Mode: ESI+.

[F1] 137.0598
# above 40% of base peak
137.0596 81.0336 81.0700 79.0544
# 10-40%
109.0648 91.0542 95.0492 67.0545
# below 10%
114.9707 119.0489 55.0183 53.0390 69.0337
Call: The ion is C8H9O2+. Eluted at 136 s.
Peaks:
53.0390 C4H5+ (C4H4O2 lost)
55.0183 C3H3O+ (C5H6O lost)
67.0545 C5H7+ (C3H2O2 lost)
69.0337 C4H5O+ (C4H4O lost)
79.0544 C6H7+ (C2H2O2 lost)
81.0336 C5H5O+ (C3H4O lost)
81.0700 C6H9+ (C2O2 lost)
91.0542 C7H7+ (CH2O2 lost)
95.0492 C6H7O+ (C2H2O lost)
109.0648 C7H9O+ (CO lost)
119.0489 C8H7O+ (H2O lost)
137.0596 C8H9O2+ precursor

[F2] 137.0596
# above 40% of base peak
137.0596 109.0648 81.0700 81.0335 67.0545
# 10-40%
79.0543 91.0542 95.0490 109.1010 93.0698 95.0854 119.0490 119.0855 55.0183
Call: The ion is C8H9O2+. Eluted at 204 s.
Peaks:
55.0183 C3H3O+ (C5H6O lost)
67.0545 C5H7+ (C3H2O2 lost)
79.0543 C6H7+ (C2H2O2 lost)
81.0335 C5H5O+ (C3H4O lost)
81.0700 C6H9+ (C2O2 lost)
91.0542 C7H7+ (CH2O2 lost)
93.0698 C7H9+ (CO2 lost)
95.0490 C6H7O+ (C2H2O lost)
109.0648 C7H9O+ (CO lost)
119.0490 C8H7O+ (H2O lost)
137.0596 C8H9O2+ precursor

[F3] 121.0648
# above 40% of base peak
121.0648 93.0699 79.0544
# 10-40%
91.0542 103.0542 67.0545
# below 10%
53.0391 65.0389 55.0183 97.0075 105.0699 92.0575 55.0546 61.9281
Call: The ion is C8H9O+. Class: Benzene and substituted derivatives. Eluted at 225 s.
Peaks:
53.0391 C4H5+ (C4H4O lost)
55.0183 C3H3O+ (C5H6 lost)
55.0546 C4H7+ (C4H2O lost)
65.0389 C5H5+ (C3H4O lost)
67.0545 C5H7+ (C3H2O lost)
79.0544 C6H7+ (C2H2O lost)
91.0542 C7H7+ (CH2O lost)
93.0699 C7H9+ (CO lost)
103.0542 C8H7+ (H2O lost)
121.0648 C8H9O+ precursor

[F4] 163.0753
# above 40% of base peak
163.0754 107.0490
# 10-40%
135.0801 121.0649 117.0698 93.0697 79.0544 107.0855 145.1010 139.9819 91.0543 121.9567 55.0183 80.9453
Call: The ion is C10H11O2+. Eluted at 233 s.
Peaks:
55.0183 C3H3O+
79.0544 C6H7+ (C4H4O2 lost)
91.0543 C7H7+ (C3H4O2 lost)
93.0697 C7H9+ (C3H2O2 lost)
107.0490 C7H7O+ (C3H4O lost)
107.0855 C8H11+ (C2O2 lost)
117.0698 C9H9+ (CH2O2 lost)
121.0649 C8H9O+ (C2H2O lost)
135.0801 C9H11O+ (CO lost)
163.0754 C10H11O2+ precursor

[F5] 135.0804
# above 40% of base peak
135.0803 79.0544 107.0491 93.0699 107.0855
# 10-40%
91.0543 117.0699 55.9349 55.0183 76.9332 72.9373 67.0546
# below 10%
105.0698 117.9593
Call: The ion is C9H11O+. Eluted at 242 s.
Peaks:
55.0183 C3H3O+ (C6H8 lost)
67.0546 C5H7+ (C4H4O lost)
79.0544 C6H7+ (C3H4O lost)
91.0543 C7H7+ (C2H4O lost)
93.0699 C7H9+ (C2H2O lost)
105.0698 C8H9+ (CH2O lost)
107.0491 C7H7O+ (C2H4 lost)
107.0855 C8H11+ (CO lost)
117.0699 C9H9+ (H2O lost)
135.0803 C9H11O+ precursor

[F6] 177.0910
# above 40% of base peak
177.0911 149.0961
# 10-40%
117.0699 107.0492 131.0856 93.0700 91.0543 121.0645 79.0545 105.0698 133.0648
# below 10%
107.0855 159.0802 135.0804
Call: The ion is C11H13O2+. Eluted at 242 s.
Peaks:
79.0545 C6H7+ (C5H6O2 lost)
91.0543 C7H7+ (C4H6O2 lost)
93.0700 C7H9+ (C4H4O2 lost)
105.0698 C8H9+ (C3H4O2 lost)
107.0492 C7H7O+ (C4H6O lost)
107.0855 C8H11+ (C3H2O2 lost)
117.0699 C9H9+ (C2H4O2 lost)
121.0645 C8H9O+ (C3H4O lost)
131.0856 C10H11+ (CH2O2 lost)
133.0648 C9H9O+ (C2H4O lost)
135.0804 C9H11O+ (C2H2O lost)
149.0961 C10H13O+ (CO lost)
159.0802 C11H11O+ (H2O lost)
177.0911 C11H13O2+ precursor

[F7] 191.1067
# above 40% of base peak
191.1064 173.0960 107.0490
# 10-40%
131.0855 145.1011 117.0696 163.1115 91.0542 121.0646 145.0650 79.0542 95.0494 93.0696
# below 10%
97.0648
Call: The ion is C12H15O2+. Eluted at 244 s.
Peaks:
79.0542 C6H7+
91.0542 C7H7+
93.0696 C7H9+ (C5H6O2 lost)
95.0494 C6H7O+ (C6H8O lost)
97.0648 C6H9O+ (C6H6O lost)
107.0490 C7H7O+ (C5H8O lost)
117.0696 C9H9+ (C3H6O2 lost)
121.0646 C8H9O+ (C4H6O lost)
131.0855 C10H11+ (C2H4O2 lost)
145.0650 C10H9O+ (C2H6O lost)
145.1011 C11H13+ (CH2O2 lost)
163.1115 C11H15O+ (CO lost)
173.0960 C12H13O+ (H2O lost)
191.1064 C12H15O2+ precursor

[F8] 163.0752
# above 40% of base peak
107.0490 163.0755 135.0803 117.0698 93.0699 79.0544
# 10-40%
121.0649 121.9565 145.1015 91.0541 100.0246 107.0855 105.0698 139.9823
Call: The ion is C10H11O2+. Eluted at 270 s.
Peaks:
79.0544 C6H7+ (C4H4O2 lost)
91.0541 C7H7+ (C3H4O2 lost)
93.0699 C7H9+ (C3H2O2 lost)
105.0698 C8H9+ (C2H2O2 lost)
107.0490 C7H7O+ (C3H4O lost)
107.0855 C8H11+ (C2O2 lost)
117.0698 C9H9+ (CH2O2 lost)
121.0649 C8H9O+ (C2H2O lost)
135.0803 C9H11O+ (CO lost)
163.0755 C10H11O2+ precursor

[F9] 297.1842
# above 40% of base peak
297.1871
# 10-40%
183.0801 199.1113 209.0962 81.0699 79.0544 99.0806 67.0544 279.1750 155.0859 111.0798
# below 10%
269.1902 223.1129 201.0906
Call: Unknown. Eluted at 278 s.

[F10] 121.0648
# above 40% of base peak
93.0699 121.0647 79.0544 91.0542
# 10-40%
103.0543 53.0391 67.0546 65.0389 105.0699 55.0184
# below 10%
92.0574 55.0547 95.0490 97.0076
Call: The ion is C8H9O+. Class: Benzene and substituted derivatives. Eluted at 280 s.
Peaks:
53.0391 C4H5+ (C4H4O lost)
55.0184 C3H3O+ (C5H6 lost)
55.0547 C4H7+ (C4H2O lost)
65.0389 C5H5+ (C3H4O lost)
67.0546 C5H7+ (C3H2O lost)
79.0544 C6H7+ (C2H2O lost)
91.0542 C7H7+ (CH2O lost)
93.0699 C7H9+ (CO lost)
95.0490 C6H7O+ (C2H2 lost)
103.0543 C8H7+ (H2O lost)
121.0647 C8H9O+ precursor

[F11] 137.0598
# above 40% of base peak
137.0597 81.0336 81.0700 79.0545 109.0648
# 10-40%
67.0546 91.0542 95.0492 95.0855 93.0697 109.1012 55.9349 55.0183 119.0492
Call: The ion is C8H9O2+. Eluted at 282 s.
Peaks:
55.0183 C3H3O+ (C5H6O lost)
67.0546 C5H7+ (C3H2O2 lost)
79.0545 C6H7+ (C2H2O2 lost)
81.0336 C5H5O+ (C3H4O lost)
81.0700 C6H9+ (C2O2 lost)
91.0542 C7H7+ (CH2O2 lost)
93.0697 C7H9+ (CO2 lost)
95.0492 C6H7O+ (C2H2O lost)
109.0648 C7H9O+ (CO lost)
119.0492 C8H7O+ (H2O lost)
137.0597 C8H9O2+ precursor

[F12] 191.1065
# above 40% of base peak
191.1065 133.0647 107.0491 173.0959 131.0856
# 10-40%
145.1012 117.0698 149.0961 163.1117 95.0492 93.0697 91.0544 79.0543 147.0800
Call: The ion is C12H15O2+. Eluted at 289 s.
Peaks:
79.0543 C6H7+
91.0544 C7H7+
93.0697 C7H9+ (C5H6O2 lost)
95.0492 C6H7O+ (C6H8O lost)
107.0491 C7H7O+ (C5H8O lost)
117.0698 C9H9+ (C3H6O2 lost)
131.0856 C10H11+ (C2H4O2 lost)
133.0647 C9H9O+ (C3H6O lost)
145.1012 C11H13+ (CH2O2 lost)
147.0800 C10H11O+ (C2H4O lost)
149.0961 C10H13O+ (C2H2O lost)
163.1117 C11H15O+ (CO lost)
173.0959 C12H13O+ (H2O lost)
191.1065 C12H15O2+ precursor

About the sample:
Species: Mus musculus
MS platform: Q Exactive
Study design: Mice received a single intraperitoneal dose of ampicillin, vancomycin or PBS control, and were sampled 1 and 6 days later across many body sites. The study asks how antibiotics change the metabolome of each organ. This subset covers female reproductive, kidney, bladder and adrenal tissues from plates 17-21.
Run details: method: C18 reverse phase, positive ESI, Q Exactive; extract: methanol-water (1:1); sex: female
Project: ABX 3D Mouse Plates 17-21
Repository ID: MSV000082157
